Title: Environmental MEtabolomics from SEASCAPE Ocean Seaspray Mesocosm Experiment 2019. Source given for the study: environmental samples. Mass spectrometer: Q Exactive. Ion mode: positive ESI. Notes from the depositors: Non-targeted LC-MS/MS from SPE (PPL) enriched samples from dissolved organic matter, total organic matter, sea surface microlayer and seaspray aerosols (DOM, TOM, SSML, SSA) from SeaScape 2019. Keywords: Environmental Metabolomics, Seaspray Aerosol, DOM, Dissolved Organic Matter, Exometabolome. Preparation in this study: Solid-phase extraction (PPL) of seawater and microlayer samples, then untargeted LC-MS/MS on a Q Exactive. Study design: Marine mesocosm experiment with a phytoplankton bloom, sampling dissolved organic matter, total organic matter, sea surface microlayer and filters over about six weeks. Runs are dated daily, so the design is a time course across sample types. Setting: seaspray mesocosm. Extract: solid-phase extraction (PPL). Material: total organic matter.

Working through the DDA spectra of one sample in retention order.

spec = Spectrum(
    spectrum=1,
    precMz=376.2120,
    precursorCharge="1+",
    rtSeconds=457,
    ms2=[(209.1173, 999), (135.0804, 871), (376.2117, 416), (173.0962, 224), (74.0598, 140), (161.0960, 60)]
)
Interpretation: Composition C21H30NO5+; not identified further. Class: Benzene and substituted derivatives.
Peak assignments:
- 74.0598 C3H8NO+
- 135.0804 C9H11O+
- 161.0960 C11H13O+
- 173.0962 C12H13O+
- 209.1173 C12H17O3+
- 376.2117 C21H30NO5+ precursor

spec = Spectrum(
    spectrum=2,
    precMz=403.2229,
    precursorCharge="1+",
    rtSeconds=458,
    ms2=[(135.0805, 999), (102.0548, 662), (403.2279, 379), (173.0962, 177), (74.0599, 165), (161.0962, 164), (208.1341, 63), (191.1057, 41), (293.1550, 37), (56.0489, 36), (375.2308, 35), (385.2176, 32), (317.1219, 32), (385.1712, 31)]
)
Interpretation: C22H31N2O5+; most likely C22H30N2O5 as [M+H]+. No structure assigned. Class: Benzene and substituted derivatives.
Possible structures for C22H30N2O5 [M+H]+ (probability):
- CC(C)(c1ccc(OCC(O)CN)cc1)c1ccc(OCC(O)CNC=O)cc1 (in silico): 12%
- not listed: 88%
Peak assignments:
- 74.0599 C3H8NO+
- 102.0548 C4H8NO2+
- 135.0805 C9H11O+
- 161.0962 C11H13O+
- 173.0962 C12H13O+
- 191.1057 C12H15O2+

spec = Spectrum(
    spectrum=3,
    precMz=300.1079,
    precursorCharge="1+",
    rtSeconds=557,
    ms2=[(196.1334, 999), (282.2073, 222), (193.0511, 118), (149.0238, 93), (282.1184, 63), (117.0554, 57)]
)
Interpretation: Composition C13H18NO7+; not identified further. This ion alone may not settle the call.
Peak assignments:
- 117.0554 C5H9O3+
- 149.0238 C8H5O3+

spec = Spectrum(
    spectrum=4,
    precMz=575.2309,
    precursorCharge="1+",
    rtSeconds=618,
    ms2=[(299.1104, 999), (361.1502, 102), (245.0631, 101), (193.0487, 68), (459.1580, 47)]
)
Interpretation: Composition C24H40NaO14+; not identified further.
Peak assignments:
- 193.0487 C10H9O4+
- 245.0631 C8H14NaO7+
- 299.1104 C12H20NaO7+
- 361.1502 C16H25O9+

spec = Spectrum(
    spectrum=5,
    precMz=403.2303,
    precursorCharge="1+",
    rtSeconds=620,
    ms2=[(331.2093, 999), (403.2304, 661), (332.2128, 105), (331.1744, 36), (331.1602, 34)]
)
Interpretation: C18H36NaO8+; most likely C18H36O8 as [M+Na]+. No structure assigned.
Possible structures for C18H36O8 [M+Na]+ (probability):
- CCC(C)COCCOCCOCCOCCOCCOCCC(=O)O: 24%
- CC(O)COC(C)COC(C)COC(C)COC(C)COCCC(=O)O: 23%
- CCCCCOCCOCCOCCOCCOCCOCCC(=O)O: 4%
- not listed: 49%
Peak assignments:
- 331.2093 C15H32NaO6+ (C3H4O2 lost)
- 403.2304 C18H36NaO8+ precursor

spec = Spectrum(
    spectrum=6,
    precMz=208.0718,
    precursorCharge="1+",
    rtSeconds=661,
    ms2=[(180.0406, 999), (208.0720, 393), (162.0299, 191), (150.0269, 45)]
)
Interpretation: C9H10N3O3+; most likely C9H9N3O3 as [M+H]+. No structure assigned.
Peak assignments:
- 162.0299 C7H4N3O2+ (C2H6O lost)
- 180.0406 C7H6N3O3+ (C2H4 lost)
- 208.0720 C9H10N3O3+ precursor

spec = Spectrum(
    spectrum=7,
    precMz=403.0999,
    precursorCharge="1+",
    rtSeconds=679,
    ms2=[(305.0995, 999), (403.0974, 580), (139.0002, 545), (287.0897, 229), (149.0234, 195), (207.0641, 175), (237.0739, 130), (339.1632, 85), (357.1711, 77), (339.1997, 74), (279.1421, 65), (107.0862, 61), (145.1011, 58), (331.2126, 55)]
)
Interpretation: C18H20NaO9+; most likely C18H20O9 as [M+Na]+. No structure assigned.
Peak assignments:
- 107.0862 C8H11+
- 139.0002 C4H4NaO4+
- 145.1011 C11H13+
- 149.0234 C8H5O3+
- 207.0641 C11H11O4+
- 237.0739 C10H14NaO5+
- 287.0897 C14H16NaO5+
- 305.0995 C14H18NaO6+ (C4H2O3 lost)
- 403.0974 C18H20NaO9+ precursor

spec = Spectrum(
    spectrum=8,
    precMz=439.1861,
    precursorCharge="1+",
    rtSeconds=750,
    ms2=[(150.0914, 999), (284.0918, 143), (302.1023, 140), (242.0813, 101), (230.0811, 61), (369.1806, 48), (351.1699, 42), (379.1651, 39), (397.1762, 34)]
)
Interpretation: Composition C24H27N2O6+; not identified further.
Peak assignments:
- 150.0914 C9H12NO+
- 230.0811 C13H12NO3+
- 242.0813 C14H12NO3+
- 284.0918 C16H14NO4+
- 302.1023 C16H16NO5+
- 351.1699 C21H23N2O3+ (C3H4O3 lost)
- 369.1806 C21H25N2O4+ (C3H2O2 lost)

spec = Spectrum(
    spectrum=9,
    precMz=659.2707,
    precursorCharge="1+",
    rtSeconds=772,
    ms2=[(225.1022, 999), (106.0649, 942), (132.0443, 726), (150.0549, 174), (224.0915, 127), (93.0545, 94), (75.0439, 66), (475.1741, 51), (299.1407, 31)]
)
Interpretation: C35H39N4O9+; most likely C35H38N4O9 as [M+H]+. No structure assigned. Class: Benzene and substituted derivatives.
Possible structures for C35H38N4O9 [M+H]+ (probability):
- O=C(Nc1ccc(Cc2ccc(NC(=O)OCC(O)CO)cc2)cc1)Nc1ccc(Cc2ccc(NC(=O)OCC(O)CO)cc2)cc1 (in silico): 20%
- not listed: 80%
Peak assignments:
- 75.0439 C3H7O2+
- 93.0545 C3H9O3+
- 106.0649 C7H8N+
- 132.0443 C8H6NO+
- 150.0549 C8H8NO2+
- 224.0915 C11H14NO4+
- 225.1022 C14H13N2O+
- 475.1741 C28H27O7+

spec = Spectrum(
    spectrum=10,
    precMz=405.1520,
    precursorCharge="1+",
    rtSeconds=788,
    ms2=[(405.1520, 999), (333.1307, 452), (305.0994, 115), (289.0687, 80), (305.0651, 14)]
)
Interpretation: C19H26NaO8+; most likely C19H26O8 as [M+Na]+. No structure assigned.
Peak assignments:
- 289.0687 C13H14NaO6+
- 305.0994 C14H18NaO6+
- 333.1307 C16H22NaO6+ (C3H4O2 lost)
- 405.1520 C19H26NaO8+ precursor

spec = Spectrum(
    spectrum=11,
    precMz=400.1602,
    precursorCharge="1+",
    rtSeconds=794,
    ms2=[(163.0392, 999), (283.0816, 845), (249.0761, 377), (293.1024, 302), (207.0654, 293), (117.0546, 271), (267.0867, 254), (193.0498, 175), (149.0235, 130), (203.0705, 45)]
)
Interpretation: C18H26NO9+; most likely C18H22O9 as [M+NH4]+. No structure assigned.
Peak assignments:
- 117.0546 C5H9O3+
- 149.0235 C8H5O3+
- 163.0392 C9H7O3+
- 193.0498 C10H9O4+
- 203.0705 C12H11O3+
- 207.0654 C11H11O4+
- 249.0761 C13H13O5+
- 267.0867 C13H15O6+
- 283.0816 C13H15O7+
- 293.1024 C15H17O6+

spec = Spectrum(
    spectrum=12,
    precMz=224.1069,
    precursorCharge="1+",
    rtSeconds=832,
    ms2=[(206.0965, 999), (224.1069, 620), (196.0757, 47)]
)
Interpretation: Composition C15H14NO+; not identified further.
Peak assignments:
- 196.0757 C13H10NO+ (C2H4 lost)
- 206.0965 C15H12N+ (H2O lost)
- 224.1069 C15H14NO+ precursor

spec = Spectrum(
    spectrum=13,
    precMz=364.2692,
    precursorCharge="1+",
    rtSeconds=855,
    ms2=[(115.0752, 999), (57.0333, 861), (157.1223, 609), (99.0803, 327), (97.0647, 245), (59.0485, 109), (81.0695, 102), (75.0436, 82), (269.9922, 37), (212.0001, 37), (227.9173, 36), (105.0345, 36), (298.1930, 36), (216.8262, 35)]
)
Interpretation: C18H38NO6+; most likely C18H34O6 as [M+NH4]+. No structure assigned.
Peak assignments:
- 57.0333 C3H5O+
- 59.0485 C3H7O+
- 75.0436 C3H7O2+
- 81.0695 C6H9+
- 97.0647 C6H9O+
- 99.0803 C6H11O+
- 115.0752 C6H11O2+
- 157.1223 C9H17O2+

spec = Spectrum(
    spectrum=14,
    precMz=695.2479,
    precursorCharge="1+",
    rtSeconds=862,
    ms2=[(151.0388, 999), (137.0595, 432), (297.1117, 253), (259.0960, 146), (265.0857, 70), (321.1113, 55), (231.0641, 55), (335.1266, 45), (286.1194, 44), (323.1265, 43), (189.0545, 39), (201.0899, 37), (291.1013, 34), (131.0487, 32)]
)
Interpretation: Composition C40H39O11+; not identified further.
Peak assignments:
- 137.0595 C8H9O2+
- 151.0388 C8H7O3+
- 231.0641 C13H11O4+
- 259.0960 C15H15O4+
- 265.0857 C17H13O3+
- 297.1117 C18H17O4+
- 321.1113 C20H17O4+
- 335.1266 C21H19O4+

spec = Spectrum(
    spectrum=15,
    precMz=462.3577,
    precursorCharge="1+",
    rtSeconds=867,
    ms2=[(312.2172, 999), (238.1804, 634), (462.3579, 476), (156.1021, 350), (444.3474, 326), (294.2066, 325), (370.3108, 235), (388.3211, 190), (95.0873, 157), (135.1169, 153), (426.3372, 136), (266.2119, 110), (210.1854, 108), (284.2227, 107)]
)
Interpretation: Composition C28H48NO4+; not identified further.
Peak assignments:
- 135.1169 C10H15+
- 156.1021 C8H14NO2+
- 210.1854 C13H24NO+
- 238.1804 C14H24NO2+
- 266.2119 C16H28NO2+
- 284.2227 C16H30NO3+
- 294.2066 C17H28NO3+
- 312.2172 C17H30NO4+
- 370.3108 C25H40NO+ (C3H8O3 lost)
- 388.3211 C25H42NO2+ (C3H6O2 lost)
- 426.3372 C28H44NO2+ (2 H2O lost)
- 444.3474 C28H46NO3+ (H2O lost)
- 462.3579 C28H48NO4+ precursor

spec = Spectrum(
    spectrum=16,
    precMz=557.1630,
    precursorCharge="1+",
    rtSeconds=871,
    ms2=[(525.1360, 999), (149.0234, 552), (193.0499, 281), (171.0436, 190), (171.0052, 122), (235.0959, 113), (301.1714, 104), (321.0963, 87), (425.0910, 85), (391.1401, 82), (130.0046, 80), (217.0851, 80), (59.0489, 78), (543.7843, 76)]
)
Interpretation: C26H30NaO12+; most likely C26H30O12 as [M+Na]+. No structure assigned.
Peak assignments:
- 59.0489 C3H7O+
- 149.0234 C8H5O3+
- 171.0436 C11H7O2+
- 193.0499 C10H9O4+
- 217.0851 C13H13O3+
- 235.0959 C13H15O4+
- 321.0963 C16H17O7+
- 525.1360 C25H26NaO11+ (CH4O lost)

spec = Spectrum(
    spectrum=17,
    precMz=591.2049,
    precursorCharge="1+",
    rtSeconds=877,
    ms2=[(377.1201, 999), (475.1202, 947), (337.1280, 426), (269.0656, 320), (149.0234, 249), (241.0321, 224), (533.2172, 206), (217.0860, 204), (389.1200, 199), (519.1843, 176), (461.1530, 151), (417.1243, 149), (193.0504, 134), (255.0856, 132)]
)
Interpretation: C27H36NaO13+; most likely C27H36O13 as [M+Na]+. No structure assigned.
Peak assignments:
- 149.0234 C8H5O3+
- 193.0504 C10H9O4+
- 217.0860 C13H13O3+
- 241.0321 C8H10NaO7+
- 255.0856 C12H15O6+
- 269.0656 C12H13O7+
- 337.1280 C17H21O7+
- 377.1201 C17H22NaO8+
- 389.1200 C18H22NaO8+
- 475.1202 C21H24NaO11+

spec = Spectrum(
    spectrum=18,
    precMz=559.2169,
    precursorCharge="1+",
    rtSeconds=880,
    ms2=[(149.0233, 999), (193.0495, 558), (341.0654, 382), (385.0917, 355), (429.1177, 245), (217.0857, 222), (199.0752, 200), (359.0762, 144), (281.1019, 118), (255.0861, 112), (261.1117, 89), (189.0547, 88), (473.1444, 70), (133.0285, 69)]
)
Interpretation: Formula only (level 4): ion C29H35O11+; adduct uncertain.
Peak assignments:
- 133.0285 C8H5O2+
- 149.0233 C8H5O3+
- 189.0547 C11H9O3+
- 193.0495 C10H9O4+
- 199.0752 C13H11O2+
- 217.0857 C13H13O3+
- 255.0861 C12H15O6+
- 261.1117 C15H17O4+
- 281.1019 C14H17O6+
- 341.0654 C18H13O7+
- 359.0762 C18H15O8+
- 385.0917 C20H17O8+
- 429.1177 C22H21O9+
- 473.1444 C24H25O10+ (C5H10O lost)

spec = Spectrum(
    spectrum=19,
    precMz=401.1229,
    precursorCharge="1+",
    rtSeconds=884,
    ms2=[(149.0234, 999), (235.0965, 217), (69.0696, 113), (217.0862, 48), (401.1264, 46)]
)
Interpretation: C21H21O8+; most likely C21H20O8 as [M+H]+. No structure assigned.
Possible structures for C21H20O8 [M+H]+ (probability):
- CC(C)(COC(=O)c1ccc(C(=O)O)cc1)COC(=O)c1ccc(C(=O)O)cc1: 23%
- CC(C)(COC(=O)c1ccccc1C(=O)O)COC(=O)c1ccccc1C(=O)O: 12%
- CC(C)(COC(=O)c1cccc(C(=O)O)c1)COC(=O)c1cccc(C(=O)O)c1: 9%
- 4-[5-(4-carboxybenzoyl)oxypentoxycarbonyl]benzoic acid, O=C(O)c1ccc(C(=O)OCCCCCOC(=O)c2ccc(C(=O)O)cc2)cc1: 5%
- not listed: 51%
Peak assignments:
- 69.0696 C5H9+
- 149.0234 C8H5O3+
- 217.0862 C13H13O3+
- 235.0965 C13H15O4+
- 401.1264 C21H21O8+ precursor

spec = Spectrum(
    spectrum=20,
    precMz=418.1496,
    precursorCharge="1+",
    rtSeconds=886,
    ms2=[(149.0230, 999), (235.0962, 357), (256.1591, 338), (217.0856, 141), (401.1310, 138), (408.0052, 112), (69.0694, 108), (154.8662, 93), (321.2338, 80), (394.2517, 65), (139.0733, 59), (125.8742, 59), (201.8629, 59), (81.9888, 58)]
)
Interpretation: Composition C21H24NO8+; not identified further.
Peak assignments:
- 69.0694 C5H9+
- 149.0230 C8H5O3+
- 217.0856 C13H13O3+
- 235.0962 C13H15O4+

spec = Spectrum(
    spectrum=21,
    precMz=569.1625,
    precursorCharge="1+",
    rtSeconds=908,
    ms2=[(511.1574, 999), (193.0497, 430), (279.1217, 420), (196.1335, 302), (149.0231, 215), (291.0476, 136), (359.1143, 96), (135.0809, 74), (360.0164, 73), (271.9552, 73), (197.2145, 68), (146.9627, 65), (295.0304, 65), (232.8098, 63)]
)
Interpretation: C27H30NaO12+; most likely C27H30O12 as [M+Na]+. No structure assigned.
Peak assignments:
- 135.0809 C9H11O+
- 149.0231 C8H5O3+
- 193.0497 C10H9O4+
- 279.1217 C15H19O5+
- 291.0476 C12H12NaO7+
- 295.0304 C9H11O11+
- 511.1574 C25H28NaO10+ (C2H2O2 lost)

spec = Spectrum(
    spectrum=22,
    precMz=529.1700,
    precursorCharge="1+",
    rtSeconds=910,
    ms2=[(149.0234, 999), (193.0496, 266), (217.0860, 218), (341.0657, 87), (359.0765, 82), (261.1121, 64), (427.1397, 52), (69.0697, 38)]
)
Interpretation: Ion formula probably C27H29O11+.
Peak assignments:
- 149.0234 C8H5O3+
- 193.0496 C10H9O4+
- 217.0860 C13H13O3+
- 261.1121 C15H17O4+
- 341.0657 C18H13O7+
- 359.0765 C18H15O8+
- 427.1397 C23H23O8+

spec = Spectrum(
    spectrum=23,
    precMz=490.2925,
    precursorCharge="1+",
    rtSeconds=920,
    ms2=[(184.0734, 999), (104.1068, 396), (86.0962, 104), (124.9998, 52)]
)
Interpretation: [M+H]+ of LPC 16:3, C24H44NO7P (rule-based lipid annotation).
Peak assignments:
- 86.0962 C5H12N+
- 104.1068 C5H14NO+
- 124.9998 C2H6O4P+
- 184.0734 C5H15NO4P+

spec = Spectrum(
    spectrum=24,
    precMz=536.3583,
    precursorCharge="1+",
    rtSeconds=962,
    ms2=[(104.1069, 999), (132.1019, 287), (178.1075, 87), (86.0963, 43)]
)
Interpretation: Formula C30H49NO7 ([M+H]+), rings plus double bonds: 7. No structure assigned.
Peak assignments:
- 86.0963 C5H12N+
- 104.1069 C5H14NO+
- 132.1019 C6H14NO2+
- 178.1075 C7H16NO4+

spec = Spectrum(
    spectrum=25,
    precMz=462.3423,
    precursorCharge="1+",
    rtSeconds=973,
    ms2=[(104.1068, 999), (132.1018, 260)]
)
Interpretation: Composition C24H48NO7+; not identified further.
Peak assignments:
- 104.1068 C5H14NO+
- 132.1018 C6H14NO2+

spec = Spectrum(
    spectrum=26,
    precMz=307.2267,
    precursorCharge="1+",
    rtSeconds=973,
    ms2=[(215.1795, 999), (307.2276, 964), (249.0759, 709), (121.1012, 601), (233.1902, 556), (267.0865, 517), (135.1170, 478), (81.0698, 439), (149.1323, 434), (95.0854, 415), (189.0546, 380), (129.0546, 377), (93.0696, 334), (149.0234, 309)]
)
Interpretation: Composition C19H31O3+; not identified further.
Peak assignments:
- 81.0698 C6H9+
- 93.0696 C7H9+
- 95.0854 C7H11+
- 121.1012 C9H13+
- 129.0546 C6H9O3+
- 135.1170 C10H15+
- 149.1323 C11H17+
- 215.1795 C16H23+ (C3H8O3 lost)
- 233.1902 C16H25O+ (C3H6O2 lost)
- 307.2276 C19H31O3+ precursor

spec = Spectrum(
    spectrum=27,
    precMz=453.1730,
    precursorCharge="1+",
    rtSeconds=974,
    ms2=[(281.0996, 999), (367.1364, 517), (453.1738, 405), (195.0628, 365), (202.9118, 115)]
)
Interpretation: C20H30NaO10+; most likely C20H30O10 as [M+Na]+. No structure assigned. Class: Carboxylic acids and derivatives.
Possible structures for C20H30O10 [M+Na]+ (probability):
- CC1CC(=O)OC(C)CC(=O)OC(C)CC(=O)OC(C)CC(=O)OC(C)CC(=O)O1: 51%
- CCC1OC(=O)C(CC)OC(=O)C(CC)OC(=O)C(CC)OC(=O)C(CC)OC1=O: 4%
- not listed: 45%
Peak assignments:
- 195.0628 C8H12NaO4+
- 281.0996 C12H18NaO6+
- 367.1364 C16H24NaO8+ (C4H6O2 lost)
- 453.1738 C20H30NaO10+ precursor

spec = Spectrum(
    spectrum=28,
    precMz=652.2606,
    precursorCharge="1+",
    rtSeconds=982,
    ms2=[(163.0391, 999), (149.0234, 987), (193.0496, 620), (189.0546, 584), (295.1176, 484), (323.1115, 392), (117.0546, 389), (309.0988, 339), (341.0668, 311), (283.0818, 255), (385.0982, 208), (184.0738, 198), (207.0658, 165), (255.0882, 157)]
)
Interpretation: Composition C31H42NO14+; not identified further.
Peak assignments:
- 117.0546 C5H9O3+
- 149.0234 C8H5O3+
- 163.0391 C9H7O3+
- 184.0738 C9H12O4+•
- 189.0546 C11H9O3+
- 193.0496 C10H9O4+
- 207.0658 C11H11O4+
- 255.0882 C15H13NO3+•
- 283.0818 C13H15O7+
- 295.1176 C15H19O6+
- 309.0988 C18H15NO4+•
- 323.1115 C16H19O7+
- 385.0982 C13H21O13+

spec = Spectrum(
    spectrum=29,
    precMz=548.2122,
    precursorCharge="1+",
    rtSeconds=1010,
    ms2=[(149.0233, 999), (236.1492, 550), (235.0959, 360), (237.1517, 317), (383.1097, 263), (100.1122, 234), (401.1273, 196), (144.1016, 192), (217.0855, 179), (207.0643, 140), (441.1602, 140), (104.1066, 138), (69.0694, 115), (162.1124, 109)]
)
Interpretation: Composition C27H34NO11+; not identified further. This ion alone may not settle the call.
Peak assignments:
- 69.0694 C5H9+
- 149.0233 C8H5O3+
- 162.1124 C7H16NO3+
- 207.0643 C11H11O4+
- 217.0855 C13H13O3+
- 235.0959 C13H15O4+
- 236.1492 C10H22NO5+
- 237.1517 C17H19N+•

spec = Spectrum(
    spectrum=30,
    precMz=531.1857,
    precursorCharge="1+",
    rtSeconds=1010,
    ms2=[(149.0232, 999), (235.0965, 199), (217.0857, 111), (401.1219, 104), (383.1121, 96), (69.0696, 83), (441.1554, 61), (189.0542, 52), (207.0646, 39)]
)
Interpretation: C27H31O11+; most likely C27H30O11 as [M+H]+. No structure assigned.
Peak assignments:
- 69.0696 C5H9+
- 149.0232 C8H5O3+
- 189.0542 C11H9O3+
- 217.0857 C13H13O3+
- 235.0965 C13H15O4+
- 383.1121 C21H19O7+
- 401.1219 C21H21O8+
- 441.1554 C24H25O8+ (C3H6O3 lost)

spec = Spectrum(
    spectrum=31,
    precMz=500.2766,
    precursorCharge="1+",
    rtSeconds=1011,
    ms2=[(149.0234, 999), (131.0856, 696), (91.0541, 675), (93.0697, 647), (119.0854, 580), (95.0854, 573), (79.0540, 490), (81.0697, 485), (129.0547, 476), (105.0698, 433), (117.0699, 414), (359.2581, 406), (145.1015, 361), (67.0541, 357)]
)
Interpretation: LPE 20:5, C25H42NO7P, [M+H]+; lysophosphatidylethanolamine by its class-specific fragments.
Peak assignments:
- 67.0541 C5H7+
- 79.0540 C6H7+
- 81.0697 C6H9+
- 91.0541 C7H7+
- 93.0697 C7H9+
- 95.0854 C7H11+
- 105.0698 C8H9+
- 117.0699 C9H9+
- 119.0854 C9H11+
- 129.0547 C6H9O3+
- 131.0856 C10H11+
- 145.1015 C11H13+
- 149.0234 C8H5O3+
- 359.2581 C23H35O3+

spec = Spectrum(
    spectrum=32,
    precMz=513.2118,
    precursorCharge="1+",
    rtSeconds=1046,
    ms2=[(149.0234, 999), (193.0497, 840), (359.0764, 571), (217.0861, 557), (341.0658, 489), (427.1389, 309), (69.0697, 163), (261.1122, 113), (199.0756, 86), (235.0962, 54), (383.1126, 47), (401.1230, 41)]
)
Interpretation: Ion formula probably C28H33O9+.
Peak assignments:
- 69.0697 C5H9+
- 149.0234 C8H5O3+
- 193.0497 C10H9O4+
- 199.0756 C13H11O2+
- 217.0861 C13H13O3+
- 235.0962 C13H15O4+
- 261.1122 C15H17O4+
- 341.0658 C18H13O7+
- 359.0764 C18H15O8+
- 383.1126 C21H19O7+
- 401.1230 C21H21O8+
- 427.1389 C23H23O8+ (C5H10O lost)

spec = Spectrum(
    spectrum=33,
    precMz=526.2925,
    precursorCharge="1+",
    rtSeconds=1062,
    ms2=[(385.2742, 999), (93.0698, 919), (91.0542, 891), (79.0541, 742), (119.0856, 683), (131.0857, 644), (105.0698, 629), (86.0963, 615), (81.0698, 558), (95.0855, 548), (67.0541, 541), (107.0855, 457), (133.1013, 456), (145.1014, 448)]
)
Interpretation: Composition C27H45NO7P+; not identified further. Class: Glycerophospholipids.
Peak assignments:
- 67.0541 C5H7+
- 79.0541 C6H7+
- 81.0698 C6H9+
- 86.0963 C5H12N+
- 91.0542 C7H7+
- 93.0698 C7H9+
- 95.0855 C7H11+
- 105.0698 C8H9+
- 107.0855 C8H11+
- 119.0856 C9H11+
- 131.0857 C10H11+
- 133.1013 C10H13+
- 145.1014 C11H13+
- 385.2742 C25H37O3+
